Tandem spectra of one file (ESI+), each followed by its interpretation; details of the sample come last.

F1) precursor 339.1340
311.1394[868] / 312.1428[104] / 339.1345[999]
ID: C19H19N2O4+; most likely C19H18N2O4 as [M+H]+. No structure assigned. It comes off at 327 s.
Assigned peaks: 339.1345 precursor | 311.1394 C18H19N2O3+ loss of CO

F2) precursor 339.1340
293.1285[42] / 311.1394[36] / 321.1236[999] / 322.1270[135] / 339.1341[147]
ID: C19H19N2O4+; most likely C19H18N2O4 as [M+H]+. No structure assigned. It comes off at 300 s.
Assigned peaks: 339.1341 precursor | 321.1236 C19H17N2O3+ loss of H2O | 293.1285 C18H17N2O2+ loss of CH2O2

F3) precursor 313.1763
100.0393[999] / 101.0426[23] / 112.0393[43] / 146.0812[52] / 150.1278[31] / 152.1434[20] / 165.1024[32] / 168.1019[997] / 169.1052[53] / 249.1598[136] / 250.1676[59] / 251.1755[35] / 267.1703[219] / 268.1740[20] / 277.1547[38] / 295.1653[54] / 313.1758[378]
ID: The ion is C15H25N2O5+. Likely class: Carboxylic acids and derivatives. It comes off at 240 s.
Assigned peaks: 313.1758 precursor | 295.1653 C15H23N2O4+ loss of H2O | 267.1703 C14H23N2O3+ loss of CH2O2 | 249.1598 C14H21N2O2+ loss of CH2O2 + H2O | 168.1019 C9H14NO2+ | 146.0812 C6H12NO3+ | 112.0393 C5H6NO2+ | 100.0393 C4H6NO2+

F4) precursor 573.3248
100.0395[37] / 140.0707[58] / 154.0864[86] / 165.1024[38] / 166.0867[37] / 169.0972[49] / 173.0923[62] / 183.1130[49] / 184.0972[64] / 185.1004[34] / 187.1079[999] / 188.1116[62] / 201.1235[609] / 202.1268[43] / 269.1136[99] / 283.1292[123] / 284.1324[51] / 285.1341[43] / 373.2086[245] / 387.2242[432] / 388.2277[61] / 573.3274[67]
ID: Formula C25H44N6O9, ion [M+H]+. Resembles 1,11,21-trihydroxy-1,6,11,16,21,26-hexazacyclohentriacontane-2,5,12,15,22,25-hexone (O=C1CCC(=O)N(O)CCCCCNC(=O)CCC(=O)N(O)CCCCNC(=O)CCC(=O)N(O)CCCCN1) but not peak for peak; possibly an isomer. Class: Phenylpropanoids and polyketides > Macrolactams. It comes off at 184 s.
Assigned peaks: 573.3274 precursor | 387.2242 C17H31N4O6+ | 373.2086 C16H29N4O6+ | 283.1292 C13H19N2O5+ | 269.1136 C12H17N2O5+ | 187.1079 C8H15N2O3+ | 184.0972 C9H14NO3+ | 183.1130 C9H15N2O2+ | 169.0972 C8H13N2O2+ | 166.0867 C9H12NO2+ | 165.1024 C9H13N2O+ | 154.0864 C8H12NO2+ | 140.0707 C7H10NO2+ | 100.0395 C4H6NO2+

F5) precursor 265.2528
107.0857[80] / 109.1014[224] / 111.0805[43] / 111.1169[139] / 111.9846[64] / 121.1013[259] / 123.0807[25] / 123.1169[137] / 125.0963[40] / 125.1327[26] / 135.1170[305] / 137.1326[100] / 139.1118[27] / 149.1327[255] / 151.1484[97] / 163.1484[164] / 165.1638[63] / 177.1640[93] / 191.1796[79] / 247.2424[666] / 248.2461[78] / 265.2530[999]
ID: The ion is C18H33O+. Likely class: Fatty Acyls. It comes off at 468 s.
Assigned peaks: 265.2530 precursor | 247.2424 C18H31+ loss of H2O | 191.1796 C14H23+ loss of C4H10O | 177.1640 C13H21+ loss of C5H12O | 165.1638 C12H21+ | 163.1484 C12H19+ | 151.1484 C11H19+ | 149.1327 C11H17+ | 139.1118 C9H15O+ | 137.1326 C10H17+ | 135.1170 C10H15+ | 125.0963 C8H13O+ | 123.1169 C9H15+ | 121.1013 C9H13+ | 111.1169 C8H15+ | 111.0805 C7H11O+ | 109.1014 C8H13+ | 107.0857 C8H11+

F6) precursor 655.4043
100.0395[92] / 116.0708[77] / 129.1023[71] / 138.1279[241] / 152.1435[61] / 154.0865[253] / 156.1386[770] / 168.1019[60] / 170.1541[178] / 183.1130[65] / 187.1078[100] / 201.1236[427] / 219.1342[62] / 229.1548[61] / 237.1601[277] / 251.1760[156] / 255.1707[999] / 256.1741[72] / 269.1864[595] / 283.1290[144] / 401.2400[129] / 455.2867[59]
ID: Ion C31H55N6O9+; neutral C31H54N6O9, RDBE 8; structure open. It comes off at 210 s.
Assigned peaks: 455.2867 C22H39N4O6+ | 401.2400 C18H33N4O6+ | 283.1290 C13H19N2O5+ | 269.1864 C14H25N2O3+ | 255.1707 C13H23N2O3+ | 251.1760 C14H23N2O2+ | 237.1601 C13H21N2O2+ | 229.1548 C11H21N2O3+ | 219.1342 C9H19N2O4+ | 187.1078 C8H15N2O3+ | 183.1130 C9H15N2O2+ | 170.1541 C10H20NO+ | 168.1019 C9H14NO2+ | 156.1386 C9H18NO+ | 154.0865 C8H12NO2+ | 152.1435 C10H18N+ | 138.1279 C9H16N+ | 129.1023 C6H13N2O+ | 116.0708 C5H10NO2+ | 100.0395 C4H6NO2+

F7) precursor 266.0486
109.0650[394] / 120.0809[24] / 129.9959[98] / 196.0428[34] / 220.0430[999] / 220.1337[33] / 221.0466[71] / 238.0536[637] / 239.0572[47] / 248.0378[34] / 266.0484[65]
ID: C12H12NO4S+; most likely C12H11NO4S as [M+H]+. No structure assigned. It comes off at 248 s.
Assigned peaks: 266.0484 precursor | 238.0536 C11H12NO3S+ loss of CO | 220.0430 C11H10NO2S+ loss of CH2O2 | 129.9959 C4H4NO2S+ | 109.0650 C7H9O+

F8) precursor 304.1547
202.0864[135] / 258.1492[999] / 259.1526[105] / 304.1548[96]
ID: C17H22NO4+; most likely C17H21NO4 as [M+H]+. No structure assigned. It comes off at 283 s.
Assigned peaks: 304.1548 precursor | 258.1492 C16H20NO2+ loss of CH2O2 | 202.0864 C12H12NO2+

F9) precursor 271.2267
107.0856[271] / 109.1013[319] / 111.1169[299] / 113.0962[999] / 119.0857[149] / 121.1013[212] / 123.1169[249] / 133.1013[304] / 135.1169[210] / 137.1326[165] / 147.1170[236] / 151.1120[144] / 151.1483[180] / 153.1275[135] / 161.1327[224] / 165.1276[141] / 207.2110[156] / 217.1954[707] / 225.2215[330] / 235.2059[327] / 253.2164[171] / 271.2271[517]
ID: C16H31O3+; most likely C16H30O3 as [M+H]+. No structure assigned. It comes off at 446 s.
Assigned peaks: 271.2271 precursor | 253.2164 C16H29O2+ loss of H2O | 235.2059 C16H27O+ loss of 2 H2O | 225.2215 C15H29O+ loss of CH2O2 | 217.1954 C16H25+ loss of 3 H2O | 207.2110 C15H27+ loss of CH2O2 + H2O | 153.1275 C10H17O+ | 151.1483 C11H19+ | 147.1170 C11H15+ | 137.1326 C10H17+ | 135.1169 C10H15+ | 133.1013 C10H13+ | 123.1169 C9H15+ | 121.1013 C9H13+ | 119.0857 C9H11+ | 113.0962 C7H13O+ | 111.1169 C8H15+ | 109.1013 C8H13+ | 107.0856 C8H11+
Structure candidates for C16H30O3 [M+H]+, most likely first: 27% 10-keto palmitic acid, CCCCCCC(=O)CCCCCCCCC(=O)O | 73% other

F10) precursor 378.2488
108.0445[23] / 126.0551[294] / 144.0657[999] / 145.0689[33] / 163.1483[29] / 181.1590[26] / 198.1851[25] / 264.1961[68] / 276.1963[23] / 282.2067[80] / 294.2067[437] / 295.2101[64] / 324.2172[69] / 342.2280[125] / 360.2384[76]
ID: The ion is C18H36NO7+. It comes off at 298 s.
Assigned peaks: 360.2384 C18H34NO6+ loss of H2O | 342.2280 C18H32NO5+ loss of 2 H2O | 324.2172 C18H30NO4+ loss of 3 H2O | 294.2067 C17H28NO3+ loss of CH8O4 | 282.2067 C16H28NO3+ loss of C2H8O4 | 264.1961 C16H26NO2+ | 144.0657 C6H10NO3+ | 126.0551 C6H8NO2+

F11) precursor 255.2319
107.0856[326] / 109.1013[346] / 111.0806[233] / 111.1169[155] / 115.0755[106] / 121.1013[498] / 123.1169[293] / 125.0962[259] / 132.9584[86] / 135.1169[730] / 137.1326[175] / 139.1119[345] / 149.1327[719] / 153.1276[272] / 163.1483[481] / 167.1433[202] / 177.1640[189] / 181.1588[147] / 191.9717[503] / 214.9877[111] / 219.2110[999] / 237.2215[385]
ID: The ion is C16H31O2+. It comes off at 437 s.
Assigned peaks: 237.2215 C16H29O+ loss of H2O | 219.2110 C16H27+ loss of 2 H2O | 181.1588 C12H21O+ loss of C4H10O | 177.1640 C13H21+ loss of C3H10O2 | 167.1433 C11H19O+ loss of C5H12O | 153.1276 C10H17O+ | 139.1119 C9H15O+ | 137.1326 C10H17+ | 135.1169 C10H15+ | 125.0962 C8H13O+ | 123.1169 C9H15+ | 121.1013 C9H13+ | 115.0755 C6H11O2+ | 111.1169 C8H15+ | 111.0806 C7H11O+ | 109.1013 C8H13+ | 107.0856 C8H11+

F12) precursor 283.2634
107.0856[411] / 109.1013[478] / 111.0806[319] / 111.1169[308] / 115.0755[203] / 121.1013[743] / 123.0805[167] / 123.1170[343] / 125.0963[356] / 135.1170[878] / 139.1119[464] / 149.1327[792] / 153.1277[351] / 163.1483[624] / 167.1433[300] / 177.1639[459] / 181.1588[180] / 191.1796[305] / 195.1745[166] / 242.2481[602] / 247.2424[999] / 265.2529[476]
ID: C18H35O2+; most likely C18H34O2 as [M+H]+. No structure assigned. It comes off at 467 s.
Assigned peaks: 265.2529 C18H33O+ loss of H2O | 247.2424 C18H31+ loss of 2 H2O | 195.1745 C13H23O+ loss of C5H12O | 181.1588 C12H21O+ | 167.1433 C11H19O+ | 153.1277 C10H17O+ | 149.1327 C11H17+ | 139.1119 C9H15O+ | 135.1170 C10H15+ | 125.0963 C8H13O+ | 123.1170 C9H15+ | 123.0805 C8H11O+ | 121.1013 C9H13+ | 115.0755 C6H11O2+ | 111.1169 C8H15+ | 111.0806 C7H11O+ | 109.1013 C8H13+ | 107.0856 C8H11+

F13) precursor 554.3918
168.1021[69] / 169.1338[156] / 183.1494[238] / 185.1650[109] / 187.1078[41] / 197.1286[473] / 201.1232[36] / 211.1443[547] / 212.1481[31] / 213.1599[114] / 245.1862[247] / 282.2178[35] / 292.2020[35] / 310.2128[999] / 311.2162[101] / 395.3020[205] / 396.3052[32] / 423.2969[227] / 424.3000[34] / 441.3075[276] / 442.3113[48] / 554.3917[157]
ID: C28H52N5O6+; most likely C28H51N5O6 as [M+H]+. No structure assigned. Likely class: Polypeptides. It comes off at 222 s.
Assigned peaks: 554.3917 precursor | 441.3075 C22H41N4O5+ | 423.2969 C22H39N4O4+ | 395.3020 C21H39N4O3+ | 310.2128 C16H28N3O3+ | 245.1862 C12H25N2O3+ | 213.1599 C11H21N2O2+ | 211.1443 C11H19N2O2+ | 197.1286 C10H17N2O2+ | 187.1078 C8H15N2O3+ | 185.1650 C10H21N2O+ | 183.1494 C10H19N2O+ | 169.1338 C9H17N2O+ | 168.1021 C9H14NO2+

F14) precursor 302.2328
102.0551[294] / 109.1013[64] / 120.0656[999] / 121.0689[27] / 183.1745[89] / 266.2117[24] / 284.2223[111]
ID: C16H32NO4+; most likely C16H31NO4 as [M+H]+. No structure assigned. Likely class: Carboxylic acids and derivatives. It comes off at 391 s.
Assigned peaks: 284.2223 C16H30NO3+ loss of H2O | 183.1745 C12H23O+ | 120.0656 C4H10NO3+ | 109.1013 C8H13+ | 102.0551 C4H8NO2+
Structure candidates for C16H31NO4 [M+H]+, most likely first: 21% Thr-C12:0, CCCCCCCCCCCC(=O)NC(C(=O)O)C(C)O | 79% other

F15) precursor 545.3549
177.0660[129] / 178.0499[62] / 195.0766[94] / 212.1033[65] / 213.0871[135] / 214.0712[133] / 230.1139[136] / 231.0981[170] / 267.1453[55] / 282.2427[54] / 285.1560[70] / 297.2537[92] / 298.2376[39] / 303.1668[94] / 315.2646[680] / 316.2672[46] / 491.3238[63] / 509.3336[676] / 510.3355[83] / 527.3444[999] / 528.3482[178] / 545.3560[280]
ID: C26H49N4O8+; most likely C26H48N4O8 as [M+H]+. No structure assigned. It comes off at 314 s.
Assigned peaks: 545.3560 precursor | 527.3444 C26H47N4O7+ loss of H2O | 509.3336 C26H45N4O6+ loss of 2 H2O | 491.3238 C26H43N4O5+ loss of 3 H2O | 315.2646 C17H35N2O3+ | 303.1668 C12H23N4O5+ | 297.2537 C17H33N2O2+ | 285.1560 C12H21N4O4+ | 282.2427 C17H32NO2+ | 267.1453 C12H19N4O3+ | 231.0981 C9H15N2O5+ | 230.1139 C9H16N3O4+ | 214.0712 C9H12NO5+ | 213.0871 C9H13N2O4+ | 212.1033 C9H14N3O3+ | 195.0766 C9H11N2O3+ | 178.0499 C9H8NO3+ | 177.0660 C9H9N2O2+

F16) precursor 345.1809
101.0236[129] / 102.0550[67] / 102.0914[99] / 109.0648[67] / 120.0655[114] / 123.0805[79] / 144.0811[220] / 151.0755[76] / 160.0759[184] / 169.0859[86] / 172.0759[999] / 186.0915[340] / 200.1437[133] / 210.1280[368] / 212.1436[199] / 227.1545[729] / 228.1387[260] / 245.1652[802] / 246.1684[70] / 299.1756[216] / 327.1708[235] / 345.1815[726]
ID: C19H25N2O4+; most likely C19H24N2O4 as [M+H]+. No structure assigned. It comes off at 299 s.
Assigned peaks: 345.1815 precursor | 327.1708 C19H23N2O3+ loss of H2O | 299.1756 C18H23N2O2+ loss of CH2O2 | 245.1652 C15H21N2O+ | 228.1387 C15H18NO+ | 227.1545 C15H19N2+ | 212.1436 C15H18N+ | 210.1280 C15H16N+ | 200.1437 C14H18N+ | 186.0915 C12H12NO+ | 172.0759 C11H10NO+ | 169.0859 C9H13O3+ | 160.0759 C10H10NO+ | 151.0755 C9H11O2+ | 144.0811 C10H10N+ | 123.0805 C8H11O+ | 120.0655 C4H10NO3+ | 109.0648 C7H9O+ | 102.0914 C5H12NO+ | 102.0550 C4H8NO2+ | 101.0236 C4H5O3+

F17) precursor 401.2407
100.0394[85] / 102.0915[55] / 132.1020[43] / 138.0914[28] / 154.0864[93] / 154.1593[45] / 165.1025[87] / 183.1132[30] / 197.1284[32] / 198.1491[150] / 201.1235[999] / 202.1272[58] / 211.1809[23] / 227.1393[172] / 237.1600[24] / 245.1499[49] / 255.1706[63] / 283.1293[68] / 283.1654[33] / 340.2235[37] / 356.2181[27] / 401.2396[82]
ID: The ion is C18H33N4O6+. Likely class: Macrolactams. It comes off at 197 s.
Assigned peaks: 401.2396 precursor | 283.1293 C13H19N2O5+ | 255.1706 C13H23N2O3+ | 245.1499 C11H21N2O4+ | 227.1393 C11H19N2O3+ | 198.1491 C11H20NO2+ | 165.1025 C9H13N2O+ | 154.1593 C10H20N+ | 154.0864 C8H12NO2+ | 132.1020 C6H14NO2+ | 102.0915 C5H12NO+ | 100.0394 C4H6NO2+

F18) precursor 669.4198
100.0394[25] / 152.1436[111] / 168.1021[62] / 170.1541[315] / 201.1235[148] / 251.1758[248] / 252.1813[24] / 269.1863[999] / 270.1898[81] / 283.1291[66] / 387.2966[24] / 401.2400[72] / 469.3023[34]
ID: C32H57N6O9+ fits the precursor and fragments; [M+H]+ of C32H56N6O9. Structure not assigned. It comes off at 215 s.
Assigned peaks: 401.2400 C18H33N4O6+ | 283.1291 C13H19N2O5+ | 269.1863 C14H25N2O3+ | 251.1758 C14H23N2O2+ | 170.1541 C10H20NO+ | 168.1021 C9H14NO2+ | 152.1436 C10H18N+

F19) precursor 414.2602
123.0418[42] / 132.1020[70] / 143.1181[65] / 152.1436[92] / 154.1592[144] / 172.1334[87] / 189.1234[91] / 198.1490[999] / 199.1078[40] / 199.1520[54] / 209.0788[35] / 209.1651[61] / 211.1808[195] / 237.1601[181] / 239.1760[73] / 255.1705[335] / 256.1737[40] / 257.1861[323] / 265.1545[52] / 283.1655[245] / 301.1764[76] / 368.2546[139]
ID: C20H36N3O6+; most likely C20H35N3O6 as [M+H]+. No structure assigned. It comes off at 287 s.
Assigned peaks: 368.2546 C19H34N3O4+ loss of CH2O2 | 301.1764 C14H25N2O5+ | 283.1655 C14H23N2O4+ | 265.1545 C14H21N2O3+ | 257.1861 C13H25N2O3+ | 255.1705 C13H23N2O3+ | 239.1760 C13H23N2O2+ | 237.1601 C13H21N2O2+ | 211.1808 C12H23N2O+ | 209.1651 C12H21N2O+ | 199.1078 C9H15N2O3+ | 198.1490 C11H20NO2+ | 189.1234 C8H17N2O3+ | 172.1334 C9H18NO2+ | 154.1592 C10H20N+ | 152.1436 C10H18N+ | 143.1181 C7H15N2O+ | 132.1020 C6H14NO2+

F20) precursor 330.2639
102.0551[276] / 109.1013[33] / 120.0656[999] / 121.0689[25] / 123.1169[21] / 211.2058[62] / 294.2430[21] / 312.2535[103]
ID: C18H36NO4+; most likely C18H35NO4 as [M+H]+. No structure assigned. Likely class: Carboxylic acids and derivatives. It comes off at 438 s.
Assigned peaks: 312.2535 C18H34NO3+ loss of H2O | 211.2058 C14H27O+ | 120.0656 C4H10NO3+ | 102.0551 C4H8NO2+
Structure candidates for C18H35NO4 [M+H]+, most likely first: 19% Thr-C14:0, CCCCCCCCCCCCCC(=O)NC(C(=O)O)C(C)O | 81% other

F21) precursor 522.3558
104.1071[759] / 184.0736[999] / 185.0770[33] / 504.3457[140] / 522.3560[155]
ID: Level 3: LPC 18:1 | C26H52NO7P | [M+H]+. It comes off at 443 s.
Assigned peaks: 522.3560 precursor | 504.3457 C26H51NO6P+ loss of H2O | 184.0736 C5H15NO4P+ | 104.1071 C5H14NO+

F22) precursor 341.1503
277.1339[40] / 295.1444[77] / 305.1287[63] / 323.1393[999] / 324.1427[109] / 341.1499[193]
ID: C19H21N2O4+; most likely C19H20N2O4 as [M+H]+. No structure assigned. It comes off at 256 s.
Assigned peaks: 341.1499 precursor | 323.1393 C19H19N2O3+ loss of H2O | 305.1287 C19H17N2O2+ loss of 2 H2O | 295.1444 C18H19N2O2+ loss of CH2O2 | 277.1339 C18H17N2O+ loss of CH2O2 + H2O
Structure candidates for C19H20N2O4 [M+H]+, most likely first: 7% Nonocarboline C, CC(C)(O)CCCC(=O)c1nc(C(=O)O)cc2c1[nH]c1ccccc12 | 7% Nonocarboline D, CC(O)CCCCC(=O)c1nc(C(=O)O)cc2c1[nH]c1ccccc12 | 86% other

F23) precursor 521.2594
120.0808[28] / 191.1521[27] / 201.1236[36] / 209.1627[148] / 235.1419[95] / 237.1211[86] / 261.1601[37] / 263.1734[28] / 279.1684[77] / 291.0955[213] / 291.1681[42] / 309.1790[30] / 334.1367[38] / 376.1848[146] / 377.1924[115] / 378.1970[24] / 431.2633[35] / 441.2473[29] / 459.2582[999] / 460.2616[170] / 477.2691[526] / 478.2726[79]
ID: Formula C23H35F3N4O6 ([M+H]+), rings plus double bonds: 7. No structure assigned. It comes off at 230 s.
Assigned peaks: 477.2691 C22H36F3N4O4+ loss of CO2 | 459.2582 C22H34F3N4O3+ loss of CH2O3 | 376.1848 C17H25F3N3O3+ | 291.1681 C14H22F3N2O+ | 291.0955 C12H14F3N2O3+ | 279.1684 C13H22F3N2O+ | 237.1211 C10H16F3N2O+ | 235.1419 C11H18F3N2+

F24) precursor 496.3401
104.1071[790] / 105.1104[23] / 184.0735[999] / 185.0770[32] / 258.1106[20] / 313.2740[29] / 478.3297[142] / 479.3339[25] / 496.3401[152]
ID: LPC 16:0, C24H50NO7P, [M+H]+; lysophosphatidylcholine by its class-specific fragments. It comes off at 436 s.
Assigned peaks: 496.3401 precursor | 478.3297 C24H49NO6P+ loss of H2O | 184.0735 C5H15NO4P+ | 104.1071 C5H14NO+

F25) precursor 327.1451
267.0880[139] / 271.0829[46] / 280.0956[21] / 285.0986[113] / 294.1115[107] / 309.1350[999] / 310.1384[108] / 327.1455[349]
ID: Ion formula probably C17H19N4O3+. It comes off at 314 s.
Assigned peaks: 327.1455 precursor | 309.1350 C17H17N4O2+ loss of H2O | 294.1115 C16H14N4O2+• | 285.0986 C14H13N4O3+ loss of C3H6 | 271.0829 C13H11N4O3+ loss of C4H8 | 267.0880 C14H11N4O2+ loss of C3H8O

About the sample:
Organism: Streptomyces sp. CF124
MS platform: Q Exactive
Material: culture supernatant
Medium: R2A
Strain: Streptomyces sp. CF124
Method: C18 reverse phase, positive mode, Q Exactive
Extract: methanol-water (1:1)
Title: Populus trees 153 microbial isolates
Tags: Populus tree, Plant-microbiome
